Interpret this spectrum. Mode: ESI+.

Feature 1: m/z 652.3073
(83.0510) 12.5 / (105.0333) 38.6 C7H5O+ / (237.1602) 8.6 / (247.1505) 10.5 / (265.1555) 35.9 C19H21O+ / (267.1757) 6.6 C19H23O+ / (275.1401) 20.0 C20H19O+ / (283.1663) 8.9 C19H23O2+ / (293.1502) 100.0 C20H21O2+ / (294.1546) 20.9 / (295.1667) 9.6 C20H23O2+ / (311.1629) 34.2 C20H23O3+ / (353.1729) 49.4 C22H25O4+ / (354.1748) 10.3 / (415.1906) 13.6 / (475.2093) 9.4 C29H31O6+ / (537.2513) 8.1 C31H37O8+ / (577.2806) 7.7 C34H41O8+ loss of C2H5NO2
Assignment: C36H46NO10+; most likely C36H42O10 as [M+NH4]+. No structure assigned. Likely class: Prenol lipids. Estimated probability 0.99. Retention 7.0 min.

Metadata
Source given for the study: eudicotyledons
Acquired on: Maxis II q-TOF
Preparation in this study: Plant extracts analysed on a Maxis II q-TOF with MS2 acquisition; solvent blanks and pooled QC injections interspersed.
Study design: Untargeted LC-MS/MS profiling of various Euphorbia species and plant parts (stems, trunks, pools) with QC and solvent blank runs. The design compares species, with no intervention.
Study: Various plant parts
